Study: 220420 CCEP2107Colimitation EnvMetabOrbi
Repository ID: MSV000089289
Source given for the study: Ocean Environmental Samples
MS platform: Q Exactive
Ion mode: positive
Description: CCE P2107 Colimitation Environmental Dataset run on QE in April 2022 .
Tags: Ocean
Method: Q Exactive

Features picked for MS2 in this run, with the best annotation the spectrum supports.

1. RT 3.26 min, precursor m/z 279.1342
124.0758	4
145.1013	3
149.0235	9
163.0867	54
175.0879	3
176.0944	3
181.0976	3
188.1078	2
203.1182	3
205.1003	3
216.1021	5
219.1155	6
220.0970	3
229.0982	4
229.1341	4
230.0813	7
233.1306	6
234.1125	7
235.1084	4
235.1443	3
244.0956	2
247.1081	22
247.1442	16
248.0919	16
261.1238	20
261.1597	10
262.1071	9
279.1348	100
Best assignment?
The ion is C14H19N2O4+.
Peaks: 124.0758 = C7H10NO+; 145.1013 = C11H13+; 149.0235 = C8H5O3+; 163.0867 = C9H11N2O+; 181.0976 = C9H13N2O2+ loss of C5H6O2; 188.1078 = C12H14NO+ loss of C2H5NO3; 203.1182 = C12H15N2O+ loss of C2H4O3; 216.1021 = C13H14NO2+ loss of CH5NO2; 220.0970 = C12H14NO3+ loss of C2H5NO; 229.0982 = C13H13N2O2+ loss of CH6O2; 230.0813 = C13H12NO3+ loss of CH7NO; 234.1125 = C13H16NO3+ loss of CH3NO; 235.1084 = C12H15N2O3+ loss of C2H4O; 235.1443 = C13H19N2O2+ loss of CO2; 247.1081 = C13H15N2O3+ loss of CH4O; 248.0919 = C13H14NO4+ loss of CH5N; 261.1238 = C14H17N2O3+ loss of H2O; 262.1071 = C14H16NO4+ loss of NH3; 279.1348 = C14H19N2O4+ precursor

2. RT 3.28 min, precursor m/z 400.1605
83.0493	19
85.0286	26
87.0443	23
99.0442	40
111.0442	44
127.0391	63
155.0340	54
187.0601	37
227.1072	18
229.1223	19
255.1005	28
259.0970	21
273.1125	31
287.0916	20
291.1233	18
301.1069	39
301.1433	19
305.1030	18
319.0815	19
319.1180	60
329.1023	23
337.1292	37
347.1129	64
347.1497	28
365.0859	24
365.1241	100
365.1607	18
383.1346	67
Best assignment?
Likely formula C18H22O9 ([M+NH4]+, ion C18H26NO9+).
Peaks: 83.0493 = C5H7O+; 85.0286 = C4H5O2+; 87.0443 = C4H7O2+; 99.0442 = C5H7O2+; 111.0442 = C6H7O2+; 127.0391 = C6H7O3+; 155.0340 = C7H7O4+; 187.0601 = C8H11O5+; 227.1072 = C15H15O2+; 229.1223 = C15H17O2+; 259.0970 = C15H15O4+; 273.1125 = C16H17O4+; 287.0916 = C16H15O5+; 291.1233 = C16H19O5+; 301.1069 = C17H17O5+ loss of CH9NO4; 305.1030 = C16H17O6+ loss of C2H9NO3; 319.0815 = C16H15O7+ loss of C2H11NO2; 319.1180 = C17H19O6+ loss of CH7NO3; 329.1023 = C18H17O6+ loss of H9NO3; 337.1292 = C17H21O7+ loss of CH5NO2; 347.1129 = C18H19O7+ loss of 2 H2O + NH3; 365.1241 = C18H21O8+ loss of H2O + NH3; 383.1346 = C18H23O9+ loss of NH3

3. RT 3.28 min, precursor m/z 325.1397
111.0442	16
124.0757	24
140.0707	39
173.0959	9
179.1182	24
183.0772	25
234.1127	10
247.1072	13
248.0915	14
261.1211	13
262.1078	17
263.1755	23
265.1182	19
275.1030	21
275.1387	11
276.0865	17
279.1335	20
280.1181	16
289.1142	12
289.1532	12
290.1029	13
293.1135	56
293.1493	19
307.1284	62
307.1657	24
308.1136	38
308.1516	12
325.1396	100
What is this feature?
The ion is C15H21N2O6+.
Peaks: 111.0442 = C6H7O2+; 124.0757 = C7H10NO+; 140.0707 = C7H10NO2+; 173.0959 = C12H13O+; 179.1182 = C10H15N2O+; 183.0772 = C8H11N2O3+; 234.1127 = C13H16NO3+ loss of C2H5NO3; 247.1072 = C13H15N2O3+ loss of C2H6O3; 248.0915 = C13H14NO4+ loss of C2H7NO2; 262.1078 = C14H16NO4+ loss of CH5NO2; 265.1182 = C13H17N2O4+ loss of C2H4O2; 275.1030 = C14H15N2O4+ loss of CH6O2; 276.0865 = C14H14NO5+ loss of CH7NO; 279.1335 = C14H19N2O4+ loss of CH2O2; 280.1181 = C14H18NO5+ loss of CH3NO; 290.1029 = C15H16NO5+ loss of H2O + NH3; 293.1135 = C14H17N2O5+ loss of CH4O; 307.1284 = C15H19N2O5+ loss of H2O; 308.1136 = C15H18NO6+ loss of NH3; 325.1396 = C15H21N2O6+ precursor

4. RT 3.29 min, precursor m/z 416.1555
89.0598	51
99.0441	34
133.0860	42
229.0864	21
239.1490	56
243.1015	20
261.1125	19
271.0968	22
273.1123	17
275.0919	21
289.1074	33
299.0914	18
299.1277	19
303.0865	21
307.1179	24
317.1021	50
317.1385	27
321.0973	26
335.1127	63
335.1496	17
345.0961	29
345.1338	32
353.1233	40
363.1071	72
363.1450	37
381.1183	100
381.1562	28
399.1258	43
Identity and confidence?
Likely formula C18H22O10 ([M+NH4]+, ion C18H26NO10+).
Peaks: 89.0598 = C4H9O2+; 99.0441 = C5H7O2+; 133.0860 = C6H13O3+; 243.1015 = C15H15O3+; 261.1125 = C15H17O4+; 271.0968 = C16H15O4+; 273.1123 = C16H17O4+; 275.0919 = C15H15O5+; 289.1074 = C16H17O5+; 299.0914 = C17H15O5+; 303.0865 = C16H15O6+; 307.1179 = C16H19O6+; 317.1021 = C17H17O6+ loss of CH9NO4; 321.0973 = C16H17O7+ loss of C2H9NO3; 335.1127 = C17H19O7+ loss of CH7NO3; 345.0961 = C18H17O7+ loss of H9NO3; 353.1233 = C17H21O8+ loss of CH5NO2; 363.1071 = C18H19O8+ loss of 2 H2O + NH3; 381.1183 = C18H21O9+ loss of H2O + NH3

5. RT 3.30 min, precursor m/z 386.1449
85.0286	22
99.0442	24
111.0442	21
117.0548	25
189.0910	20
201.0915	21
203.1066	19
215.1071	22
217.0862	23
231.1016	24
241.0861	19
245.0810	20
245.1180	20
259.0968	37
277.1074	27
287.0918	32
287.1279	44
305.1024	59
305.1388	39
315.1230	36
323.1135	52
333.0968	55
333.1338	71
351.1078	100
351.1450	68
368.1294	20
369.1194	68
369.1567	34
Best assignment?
Likely formula C17H20O9 ([M+NH4]+, ion C17H24NO9+).
Peaks: 85.0286 = C4H5O2+; 99.0442 = C5H7O2+; 111.0442 = C6H7O2+; 117.0548 = C5H9O3+; 189.0910 = C12H13O2+; 201.0915 = C13H13O2+; 203.1066 = C13H15O2+; 215.1071 = C14H15O2+; 217.0862 = C13H13O3+; 231.1016 = C14H15O3+; 241.0861 = C15H13O3+; 245.0810 = C14H13O4+; 245.1180 = C15H17O3+; 259.0968 = C15H15O4+; 277.1074 = C15H17O5+; 287.0918 = C16H15O5+ loss of CH9NO4; 305.1024 = C16H17O6+ loss of CH7NO3; 323.1135 = C16H19O7+ loss of CH5NO2; 333.0968 = C17H17O7+ loss of 2 H2O + NH3; 351.1078 = C17H19O8+ loss of H2O + NH3; 369.1194 = C17H21O9+ loss of NH3

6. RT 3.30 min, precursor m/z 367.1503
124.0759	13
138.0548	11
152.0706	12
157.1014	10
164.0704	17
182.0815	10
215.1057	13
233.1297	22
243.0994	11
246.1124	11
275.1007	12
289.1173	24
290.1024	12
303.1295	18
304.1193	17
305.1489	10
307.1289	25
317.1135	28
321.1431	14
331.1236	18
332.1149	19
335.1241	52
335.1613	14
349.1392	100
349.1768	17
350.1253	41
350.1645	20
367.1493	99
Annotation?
The ion is C17H23N2O7+.
Peaks: 124.0759 = C7H10NO+; 138.0548 = C7H8NO2+; 152.0706 = C8H10NO2+; 157.1014 = C12H13+; 164.0704 = C9H10NO2+; 182.0815 = C9H12NO3+; 246.1124 = C14H16NO3+; 275.1007 = C11H17NO7+•; 290.1024 = C15H16NO5+ loss of C2H7NO2; 304.1193 = C16H18NO5+ loss of CH5NO2; 305.1489 = C16H21N2O4+ loss of CH2O3; 307.1289 = C15H19N2O5+ loss of C2H4O2; 317.1135 = C16H17N2O5+ loss of CH6O2; 335.1241 = C16H19N2O6+ loss of CH4O; 349.1392 = C17H21N2O6+ loss of H2O; 367.1493 = C17H23N2O7+ precursor

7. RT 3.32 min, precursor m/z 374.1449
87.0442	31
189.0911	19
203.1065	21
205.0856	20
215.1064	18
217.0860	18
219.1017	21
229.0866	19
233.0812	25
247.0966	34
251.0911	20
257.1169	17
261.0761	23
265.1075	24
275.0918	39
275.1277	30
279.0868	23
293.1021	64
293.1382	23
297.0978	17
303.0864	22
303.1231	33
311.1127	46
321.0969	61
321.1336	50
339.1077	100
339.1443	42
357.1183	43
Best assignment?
Likely formula C16H20O9 ([M+NH4]+, ion C16H24NO9+).
Peaks: 87.0442 = C4H7O2+; 189.0911 = C12H13O2+; 203.1065 = C13H15O2+; 205.0856 = C12H13O3+; 215.1064 = C14H15O2+; 217.0860 = C13H13O3+; 219.1017 = C13H15O3+; 229.0866 = C14H13O3+; 233.0812 = C13H13O4+; 247.0966 = C14H15O4+; 251.0911 = C13H15O5+; 261.0761 = C14H13O5+; 265.1075 = C14H17O5+; 275.0918 = C15H15O5+ loss of CH9NO4; 279.0868 = C14H15O6+ loss of C2H9NO3; 293.1021 = C15H17O6+ loss of CH7NO3; 297.0978 = C14H17O7+ loss of C2H7NO2; 303.0864 = C16H15O6+ loss of H9NO3; 311.1127 = C15H19O7+ loss of CH5NO2; 321.0969 = C16H17O7+ loss of 2 H2O + NH3; 339.1077 = C16H19O8+ loss of H2O + NH3; 357.1183 = C16H21O9+ loss of NH3

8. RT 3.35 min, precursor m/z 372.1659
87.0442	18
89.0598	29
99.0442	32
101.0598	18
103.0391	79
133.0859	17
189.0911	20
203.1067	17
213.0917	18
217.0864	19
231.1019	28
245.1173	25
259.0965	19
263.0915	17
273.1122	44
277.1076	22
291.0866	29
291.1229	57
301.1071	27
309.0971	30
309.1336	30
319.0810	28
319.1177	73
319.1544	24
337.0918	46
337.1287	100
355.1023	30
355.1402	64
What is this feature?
Likely formula C17H22O8 ([M+NH4]+, ion C17H26NO8+).
Peaks: 87.0442 = C4H7O2+; 89.0598 = C4H9O2+; 99.0442 = C5H7O2+; 101.0598 = C5H9O2+; 103.0391 = C4H7O3+; 133.0859 = C6H13O3+; 189.0911 = C12H13O2+; 203.1067 = C13H15O2+; 213.0917 = C14H13O2+; 231.1019 = C14H15O3+; 245.1173 = C15H17O3+; 259.0965 = C15H15O4+; 263.0915 = C14H15O5+; 273.1122 = C16H17O4+ loss of CH9NO4; 277.1076 = C15H17O5+ loss of C2H9NO3; 291.0866 = C15H15O6+ loss of C2H11NO2; 291.1229 = C16H19O5+ loss of CH7NO3; 301.1071 = C17H17O5+ loss of H9NO3; 309.0971 = C15H17O7+ loss of C2H9NO; 309.1336 = C16H21O6+ loss of CH5NO2; 319.1177 = C17H19O6+ loss of 2 H2O + NH3; 337.1287 = C17H21O7+ loss of H2O + NH3; 355.1402 = C17H23O8+ loss of NH3

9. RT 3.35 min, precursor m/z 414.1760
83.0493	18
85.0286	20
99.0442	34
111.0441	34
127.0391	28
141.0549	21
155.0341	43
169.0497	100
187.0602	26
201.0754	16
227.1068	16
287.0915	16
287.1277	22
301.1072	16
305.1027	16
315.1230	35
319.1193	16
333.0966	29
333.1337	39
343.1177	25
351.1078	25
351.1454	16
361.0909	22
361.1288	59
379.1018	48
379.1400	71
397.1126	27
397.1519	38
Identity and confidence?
Likely formula C19H24O9 ([M+NH4]+, ion C19H28NO9+).
Peaks: 83.0493 = C5H7O+; 85.0286 = C4H5O2+; 99.0442 = C5H7O2+; 111.0441 = C6H7O2+; 127.0391 = C6H7O3+; 141.0549 = C7H9O3+; 155.0341 = C7H7O4+; 169.0497 = C8H9O4+; 187.0602 = C8H11O5+; 201.0754 = C9H13O5+; 227.1068 = C15H15O2+; 287.0915 = C16H15O5+; 287.1277 = C17H19O4+; 301.1072 = C17H17O5+; 305.1027 = C16H17O6+; 315.1230 = C18H19O5+ loss of CH9NO4; 333.0966 = C17H17O7+ loss of C2H11NO2; 333.1337 = C18H21O6+ loss of CH7NO3; 343.1177 = C19H19O6+ loss of H9NO3; 351.1078 = C17H19O8+ loss of C2H9NO; 351.1454 = C18H23O7+ loss of CH5NO2; 361.1288 = C19H21O7+ loss of 2 H2O + NH3; 379.1400 = C19H23O8+ loss of H2O + NH3

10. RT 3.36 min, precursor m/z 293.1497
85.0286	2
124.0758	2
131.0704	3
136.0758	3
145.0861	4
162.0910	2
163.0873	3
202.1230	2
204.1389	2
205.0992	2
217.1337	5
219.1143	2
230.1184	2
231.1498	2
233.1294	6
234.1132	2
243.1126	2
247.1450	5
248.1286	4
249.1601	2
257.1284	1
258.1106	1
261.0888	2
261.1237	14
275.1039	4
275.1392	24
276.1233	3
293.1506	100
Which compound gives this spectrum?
The ion is C15H21N2O4+.
Peaks: 85.0286 = C4H5O2+; 124.0758 = C7H10NO+; 131.0704 = C6H11O3+; 136.0758 = C8H10NO+; 145.0861 = C7H13O3+; 162.0910 = C10H12NO+; 163.0873 = C9H11N2O+; 202.1230 = C13H16NO+ loss of C2H5NO3; 204.1389 = C13H18NO+ loss of C2H3NO3; 217.1337 = C13H17N2O+ loss of C2H4O3; 230.1184 = C14H16NO2+ loss of CH5NO2; 231.1498 = C14H19N2O+ loss of CH2O3; 233.1294 = C13H17N2O2+ loss of C2H4O2; 234.1132 = C13H16NO3+ loss of C2H5NO; 243.1126 = C14H15N2O2+ loss of CH6O2; 247.1450 = C14H19N2O2+ loss of CH2O2; 248.1286 = C14H18NO3+ loss of CH3NO; 249.1601 = C14H21N2O2+ loss of CO2; 257.1284 = C15H17N2O2+ loss of 2 H2O; 261.1237 = C14H17N2O3+ loss of CH4O; 275.1392 = C15H19N2O3+ loss of H2O; 276.1233 = C15H18NO4+ loss of NH3; 293.1506 = C15H21N2O4+ precursor

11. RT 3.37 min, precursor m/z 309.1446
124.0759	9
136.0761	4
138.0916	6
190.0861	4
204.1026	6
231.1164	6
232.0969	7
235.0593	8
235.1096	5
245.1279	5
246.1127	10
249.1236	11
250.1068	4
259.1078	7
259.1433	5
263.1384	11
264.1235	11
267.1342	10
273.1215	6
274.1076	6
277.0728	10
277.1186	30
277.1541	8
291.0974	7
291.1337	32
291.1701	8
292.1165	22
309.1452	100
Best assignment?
The ion is C15H21N2O5+.
Peaks: 124.0759 = C7H10NO+; 136.0761 = C8H10NO+; 138.0916 = C8H12NO+; 190.0861 = C11H12NO2+; 204.1026 = C12H14NO2+; 232.0969 = C13H14NO3+ loss of C2H7NO2; 245.1279 = C14H17N2O2+ loss of CH2O2 + H2O; 246.1127 = C14H16NO3+ loss of CH5NO2; 249.1236 = C13H17N2O3+ loss of C2H4O2; 250.1068 = C13H16NO4+ loss of C2H5NO; 259.1078 = C14H15N2O3+ loss of CH6O2; 263.1384 = C14H19N2O3+ loss of CH2O2; 264.1235 = C14H18NO4+ loss of CH3NO; 267.1342 = C13H19N2O4+ loss of C2H2O; 274.1076 = C15H16NO4+ loss of H2O + NH3; 277.1186 = C14H17N2O4+ loss of CH4O; 291.1337 = C15H19N2O4+ loss of H2O; 309.1452 = C15H21N2O5+ precursor

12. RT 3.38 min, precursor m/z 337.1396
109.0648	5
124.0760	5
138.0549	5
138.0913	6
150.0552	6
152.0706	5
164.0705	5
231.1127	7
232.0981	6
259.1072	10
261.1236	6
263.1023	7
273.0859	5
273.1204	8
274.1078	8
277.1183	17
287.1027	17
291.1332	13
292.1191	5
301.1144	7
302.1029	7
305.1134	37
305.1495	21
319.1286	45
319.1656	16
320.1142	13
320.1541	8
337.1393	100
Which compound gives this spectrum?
Best ion formula, uncertain: C16H21N2O6+.
Peaks: 109.0648 = C7H9O+; 124.0760 = C7H10NO+; 138.0549 = C7H8NO2+; 138.0913 = C8H12NO+; 150.0552 = C8H8NO2+; 152.0706 = C8H10NO2+; 164.0705 = C9H10NO2+; 231.1127 = C13H15N2O2+; 259.1072 = C14H15N2O3+ loss of C2H6O3; 261.1236 = C14H17N2O3+ loss of C2H4O3; 263.1023 = C13H15N2O4+ loss of C3H6O2; 273.1204 = C12H19NO6+•; 274.1078 = C15H16NO4+ loss of CH5NO2; 277.1183 = C14H17N2O4+ loss of C2H4O2; 287.1027 = C15H15N2O4+ loss of CH6O2; 291.1332 = C15H19N2O4+ loss of CH2O2; 292.1191 = C15H18NO5+ loss of CH3NO; 302.1029 = C16H16NO5+ loss of H2O + NH3; 305.1134 = C15H17N2O5+ loss of CH4O; 319.1286 = C16H19N2O5+ loss of H2O; 320.1142 = C16H18NO6+ loss of NH3; 337.1393 = C16H21N2O6+ precursor

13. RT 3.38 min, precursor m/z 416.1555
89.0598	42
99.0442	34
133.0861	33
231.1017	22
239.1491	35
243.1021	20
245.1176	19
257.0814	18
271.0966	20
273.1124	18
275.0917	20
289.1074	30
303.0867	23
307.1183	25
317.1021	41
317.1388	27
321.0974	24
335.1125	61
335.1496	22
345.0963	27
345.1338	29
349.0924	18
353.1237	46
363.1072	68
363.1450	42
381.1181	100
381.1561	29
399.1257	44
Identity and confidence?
Likely formula C18H22O10 ([M+NH4]+, ion C18H26NO10+).
Peaks: 89.0598 = C4H9O2+; 99.0442 = C5H7O2+; 133.0861 = C6H13O3+; 231.1017 = C14H15O3+; 243.1021 = C15H15O3+; 245.1176 = C15H17O3+; 257.0814 = C15H13O4+; 271.0966 = C16H15O4+; 273.1124 = C16H17O4+; 275.0917 = C15H15O5+; 289.1074 = C16H17O5+; 303.0867 = C16H15O6+; 307.1183 = C16H19O6+; 317.1021 = C17H17O6+ loss of CH9NO4; 321.0974 = C16H17O7+ loss of C2H9NO3; 335.1125 = C17H19O7+ loss of CH7NO3; 345.0963 = C18H17O7+ loss of H9NO3; 349.0924 = C17H17O8+ loss of CH9NO2; 353.1237 = C17H21O8+ loss of CH5NO2; 363.1072 = C18H19O8+ loss of 2 H2O + NH3; 381.1181 = C18H21O9+ loss of H2O + NH3

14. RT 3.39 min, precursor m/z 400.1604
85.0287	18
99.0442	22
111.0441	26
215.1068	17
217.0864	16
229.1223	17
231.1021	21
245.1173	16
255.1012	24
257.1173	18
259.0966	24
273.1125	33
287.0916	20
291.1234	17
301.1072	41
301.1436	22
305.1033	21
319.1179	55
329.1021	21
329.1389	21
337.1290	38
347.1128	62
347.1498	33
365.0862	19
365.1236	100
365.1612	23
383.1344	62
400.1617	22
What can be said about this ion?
The ion is C18H26NO9+.
Peaks: 85.0287 = C4H5O2+; 99.0442 = C5H7O2+; 111.0441 = C6H7O2+; 215.1068 = C14H15O2+; 217.0864 = C13H13O3+; 229.1223 = C15H17O2+; 231.1021 = C14H15O3+; 245.1173 = C15H17O3+; 255.1012 = C16H15O3+; 257.1173 = C16H17O3+; 259.0966 = C15H15O4+; 273.1125 = C16H17O4+; 287.0916 = C16H15O5+; 291.1234 = C16H19O5+; 301.1072 = C17H17O5+ loss of CH9NO4; 305.1033 = C16H17O6+ loss of C2H9NO3; 319.1179 = C17H19O6+ loss of CH7NO3; 329.1021 = C18H17O6+ loss of H9NO3; 337.1290 = C17H21O7+ loss of CH5NO2; 347.1128 = C18H19O7+ loss of 2 H2O + NH3; 365.1236 = C18H21O8+ loss of H2O + NH3; 383.1344 = C18H23O9+ loss of NH3; 400.1617 = C18H26NO9+ precursor

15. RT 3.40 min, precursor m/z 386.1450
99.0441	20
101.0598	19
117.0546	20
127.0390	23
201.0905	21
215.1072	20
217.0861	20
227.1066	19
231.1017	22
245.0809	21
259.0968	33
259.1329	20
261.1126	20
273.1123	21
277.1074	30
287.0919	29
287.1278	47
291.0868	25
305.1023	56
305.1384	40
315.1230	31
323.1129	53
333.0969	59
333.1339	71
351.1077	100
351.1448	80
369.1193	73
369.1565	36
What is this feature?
Likely formula C17H20O9 ([M+NH4]+, ion C17H24NO9+).
Peaks: 99.0441 = C5H7O2+; 101.0598 = C5H9O2+; 117.0546 = C5H9O3+; 127.0390 = C6H7O3+; 201.0905 = C13H13O2+; 215.1072 = C14H15O2+; 217.0861 = C13H13O3+; 227.1066 = C15H15O2+; 231.1017 = C14H15O3+; 245.0809 = C14H13O4+; 259.0968 = C15H15O4+; 259.1329 = C16H19O3+; 261.1126 = C15H17O4+; 273.1123 = C16H17O4+; 277.1074 = C15H17O5+; 287.0919 = C16H15O5+ loss of CH9NO4; 291.0868 = C15H15O6+ loss of C2H9NO3; 305.1023 = C16H17O6+ loss of CH7NO3; 323.1129 = C16H19O7+ loss of CH5NO2; 333.0969 = C17H17O7+ loss of 2 H2O + NH3; 351.1077 = C17H19O8+ loss of H2O + NH3; 369.1193 = C17H21O9+ loss of NH3

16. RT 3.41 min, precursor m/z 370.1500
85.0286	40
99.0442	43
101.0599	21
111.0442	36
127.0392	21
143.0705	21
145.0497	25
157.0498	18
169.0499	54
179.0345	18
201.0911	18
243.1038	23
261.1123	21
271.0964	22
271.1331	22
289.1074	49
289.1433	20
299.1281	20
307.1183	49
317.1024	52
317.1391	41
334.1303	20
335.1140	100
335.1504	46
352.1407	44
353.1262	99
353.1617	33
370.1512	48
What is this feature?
The ion is C17H24NO8+.
Peaks: 85.0286 = C4H5O2+; 99.0442 = C5H7O2+; 101.0599 = C5H9O2+; 111.0442 = C6H7O2+; 127.0392 = C6H7O3+; 143.0705 = C7H11O3+; 145.0497 = C6H9O4+; 157.0498 = C7H9O4+; 169.0499 = C8H9O4+; 179.0345 = C9H7O4+; 201.0911 = C13H13O2+; 261.1123 = C15H17O4+; 271.0964 = C16H15O4+ loss of CH9NO4; 289.1074 = C16H17O5+ loss of CH7NO3; 307.1183 = C16H19O6+ loss of CH5NO2; 317.1024 = C17H17O6+ loss of 2 H2O + NH3; 335.1140 = C17H19O7+ loss of H2O + NH3; 352.1407 = C17H22NO7+ loss of H2O; 370.1512 = C17H24NO8+ precursor

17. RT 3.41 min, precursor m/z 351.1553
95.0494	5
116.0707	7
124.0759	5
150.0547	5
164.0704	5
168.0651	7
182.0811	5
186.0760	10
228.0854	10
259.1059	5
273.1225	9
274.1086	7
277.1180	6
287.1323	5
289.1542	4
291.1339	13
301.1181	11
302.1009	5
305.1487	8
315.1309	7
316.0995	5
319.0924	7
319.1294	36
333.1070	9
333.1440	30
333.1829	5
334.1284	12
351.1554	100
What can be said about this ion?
Best ion formula, uncertain: C17H23N2O6+.
Peaks: 95.0494 = C6H7O+; 116.0707 = C5H10NO2+; 124.0759 = C7H10NO+; 150.0547 = C8H8NO2+; 164.0704 = C9H10NO2+; 168.0651 = C8H10NO3+; 182.0811 = C9H12NO3+; 186.0760 = C8H12NO4+; 259.1059 = C11H17NO6+•; 274.1086 = C15H16NO4+ loss of C2H7NO2; 277.1180 = C14H17N2O4+ loss of C3H6O2; 289.1542 = C16H21N2O3+ loss of CH2O3; 291.1339 = C15H19N2O4+ loss of C2H4O2; 301.1181 = C16H17N2O4+ loss of CH6O2; 305.1487 = C16H21N2O4+ loss of CH2O2; 319.1294 = C16H19N2O5+ loss of CH4O; 333.1440 = C17H21N2O5+ loss of H2O; 334.1284 = C17H20NO6+ loss of NH3; 351.1554 = C17H23N2O6+ precursor

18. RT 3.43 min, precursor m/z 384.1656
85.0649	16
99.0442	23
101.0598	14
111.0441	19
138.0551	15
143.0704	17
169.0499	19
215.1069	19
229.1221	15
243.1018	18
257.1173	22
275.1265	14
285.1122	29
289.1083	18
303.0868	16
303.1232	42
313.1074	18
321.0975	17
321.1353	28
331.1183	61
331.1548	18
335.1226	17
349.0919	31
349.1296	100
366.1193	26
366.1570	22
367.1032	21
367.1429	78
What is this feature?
Likely formula C18H22O8 ([M+NH4]+, ion C18H26NO8+).
Peaks: 85.0649 = C5H9O+; 99.0442 = C5H7O2+; 101.0598 = C5H9O2+; 111.0441 = C6H7O2+; 143.0704 = C7H11O3+; 169.0499 = C8H9O4+; 215.1069 = C14H15O2+; 229.1221 = C15H17O2+; 243.1018 = C15H15O3+; 257.1173 = C16H17O3+; 285.1122 = C17H17O4+ loss of CH9NO4; 289.1083 = C16H17O5+ loss of C2H9NO3; 303.0868 = C16H15O6+ loss of C2H11NO2; 303.1232 = C17H19O5+ loss of CH7NO3; 313.1074 = C18H17O5+ loss of H9NO3; 321.0975 = C16H17O7+ loss of C2H9NO; 331.1183 = C18H19O6+ loss of 2 H2O + NH3; 349.1296 = C18H21O7+ loss of H2O + NH3

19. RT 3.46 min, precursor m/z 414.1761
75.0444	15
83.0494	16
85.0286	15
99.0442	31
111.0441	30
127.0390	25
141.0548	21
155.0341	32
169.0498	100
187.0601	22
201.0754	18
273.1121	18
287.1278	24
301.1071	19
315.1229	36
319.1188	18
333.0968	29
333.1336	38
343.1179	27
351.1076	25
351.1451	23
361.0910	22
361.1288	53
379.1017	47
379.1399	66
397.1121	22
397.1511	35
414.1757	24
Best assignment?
Likely formula C19H24O9 ([M+NH4]+, ion C19H28NO9+).
Peaks: 75.0444 = C3H7O2+; 83.0494 = C5H7O+; 85.0286 = C4H5O2+; 99.0442 = C5H7O2+; 111.0441 = C6H7O2+; 127.0390 = C6H7O3+; 141.0548 = C7H9O3+; 155.0341 = C7H7O4+; 169.0498 = C8H9O4+; 187.0601 = C8H11O5+; 201.0754 = C9H13O5+; 273.1121 = C16H17O4+; 287.1278 = C17H19O4+; 301.1071 = C17H17O5+; 315.1229 = C18H19O5+ loss of CH9NO4; 319.1188 = C17H19O6+ loss of C2H9NO3; 333.0968 = C17H17O7+ loss of C2H11NO2; 333.1336 = C18H21O6+ loss of CH7NO3; 343.1179 = C19H19O6+ loss of H9NO3; 351.1076 = C17H19O8+ loss of C2H9NO; 351.1451 = C18H23O7+ loss of CH5NO2; 361.1288 = C19H21O7+ loss of 2 H2O + NH3; 379.1399 = C19H23O8+ loss of H2O + NH3; 397.1511 = C19H25O9+ loss of NH3; 414.1757 = C19H28NO9+ precursor

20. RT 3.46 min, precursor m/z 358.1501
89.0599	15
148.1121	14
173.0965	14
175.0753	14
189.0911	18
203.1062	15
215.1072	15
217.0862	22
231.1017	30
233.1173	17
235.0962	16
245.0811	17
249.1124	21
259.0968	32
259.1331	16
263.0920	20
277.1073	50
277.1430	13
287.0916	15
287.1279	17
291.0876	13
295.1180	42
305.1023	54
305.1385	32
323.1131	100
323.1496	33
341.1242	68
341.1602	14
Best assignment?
The ion is C16H24NO8+.
Peaks: 89.0599 = C4H9O2+; 173.0965 = C12H13O+; 175.0753 = C11H11O2+; 189.0911 = C12H13O2+; 203.1062 = C13H15O2+; 215.1072 = C14H15O2+; 217.0862 = C13H13O3+; 231.1017 = C14H15O3+; 233.1173 = C14H17O3+; 235.0962 = C13H15O4+; 245.0811 = C14H13O4+; 249.1124 = C14H17O4+; 259.0968 = C15H15O4+ loss of CH9NO4; 263.0920 = C14H15O5+ loss of C2H9NO3; 277.1073 = C15H17O5+ loss of CH7NO3; 287.0916 = C16H15O5+ loss of H9NO3; 291.0876 = C15H15O6+ loss of CH9NO2; 295.1180 = C15H19O6+ loss of CH5NO2; 305.1023 = C16H17O6+ loss of 2 H2O + NH3; 323.1131 = C16H19O7+ loss of H2O + NH3; 341.1242 = C16H21O8+ loss of NH3
